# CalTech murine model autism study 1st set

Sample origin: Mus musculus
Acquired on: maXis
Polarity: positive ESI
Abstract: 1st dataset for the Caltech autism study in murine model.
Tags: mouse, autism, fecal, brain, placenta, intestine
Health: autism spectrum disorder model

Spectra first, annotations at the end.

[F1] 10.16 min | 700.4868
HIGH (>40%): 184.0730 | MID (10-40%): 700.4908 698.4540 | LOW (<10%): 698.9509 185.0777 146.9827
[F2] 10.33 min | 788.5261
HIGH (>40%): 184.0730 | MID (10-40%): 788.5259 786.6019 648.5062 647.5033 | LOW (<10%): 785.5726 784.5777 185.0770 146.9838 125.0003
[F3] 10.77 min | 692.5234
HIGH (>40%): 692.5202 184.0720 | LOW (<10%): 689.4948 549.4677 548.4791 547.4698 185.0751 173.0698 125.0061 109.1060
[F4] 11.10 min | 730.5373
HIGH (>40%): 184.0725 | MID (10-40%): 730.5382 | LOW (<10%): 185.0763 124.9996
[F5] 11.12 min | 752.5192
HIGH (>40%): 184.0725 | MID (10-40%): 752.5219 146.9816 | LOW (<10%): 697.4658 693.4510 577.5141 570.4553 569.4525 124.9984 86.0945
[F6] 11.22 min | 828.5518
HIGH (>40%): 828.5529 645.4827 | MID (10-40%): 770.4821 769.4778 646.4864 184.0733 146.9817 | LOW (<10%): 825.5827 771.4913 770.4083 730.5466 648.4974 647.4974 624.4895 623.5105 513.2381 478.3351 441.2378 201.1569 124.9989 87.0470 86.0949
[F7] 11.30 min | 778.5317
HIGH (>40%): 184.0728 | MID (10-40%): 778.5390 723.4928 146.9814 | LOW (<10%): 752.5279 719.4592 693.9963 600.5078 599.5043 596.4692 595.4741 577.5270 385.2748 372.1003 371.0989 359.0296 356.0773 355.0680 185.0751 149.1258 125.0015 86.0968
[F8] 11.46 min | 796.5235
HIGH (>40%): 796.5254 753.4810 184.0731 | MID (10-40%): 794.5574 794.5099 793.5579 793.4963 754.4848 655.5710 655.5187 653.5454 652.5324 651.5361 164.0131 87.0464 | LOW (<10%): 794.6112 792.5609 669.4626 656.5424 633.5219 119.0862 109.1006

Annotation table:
F1 (700.4868): Composition C36H72NNaO8P+; not identified further. Confidence 0.97.
F2 (788.5261): Composition C45H75NO8P+; not identified further. Confidence 0.92.
Annotated peaks: m/z 788.5259 C45H75NO8P+ precursor | m/z 647.5033 C43H67O4+ | m/z 184.0730 C5H15NO4P+
F3 (692.5234): phosphatidylcholine; PC 29:0; C37H74NO8P; [M+H]+. Sum composition; the individual chains are not resolved.
Annotated peaks: m/z 692.5202 C37H75NO8P+ precursor | m/z 548.4791 C31H67NO4P+ | m/z 547.4698 C35H63O4+ | m/z 184.0720 C5H15NO4P+
F4 (730.5373): Likely formula C40H76NO8P ([M+H]+, ion C40H77NO8P+). Confidence 0.94.
Annotated peaks: m/z 184.0725 C5H15NO4P+
F5 (752.5192): Composition C40H76NNaO8P+; not identified further.
Annotated peaks: m/z 752.5219 C40H76NNaO8P+ precursor | m/z 146.9816 C2H5NaO4P+
F6 (828.5518): Composition C46H80NNaO8P+; not identified further. Likely class: Glycerophospholipids.
Annotated peaks: m/z 828.5529 C46H80NNaO8P+ precursor | m/z 771.4913 C43H73NaO8P+ | m/z 769.4778 C43H71NaO8P+ | m/z 730.5466 C42H78NNaO5P+ | m/z 648.4974 C42H66NO4+ | m/z 623.5105 C36H73NaO4P+ | m/z 513.2381 C27H39NaO6P+ | m/z 146.9817 C2H5NaO4P+
F7 (778.5317): [M+H]+ of PC 36:6, C44H76NO8P. Confidence 0.94.
Annotated peaks: m/z 778.5390 C44H77NO8P+ precursor | m/z 723.4928 C41H72O8P+ | m/z 184.0728 C5H15NO4P+ | m/z 86.0968 C5H12N+
F8 (796.5235): Composition C45H76NNaO7P+; not identified further. This ion alone may not settle the call.
Annotated peaks: m/z 796.5254 C45H76NNaO7P+ precursor | m/z 753.4810 C43H71NaO7P+ | m/z 653.5454 C41H74NaO4+ | m/z 109.1006 C8H13+
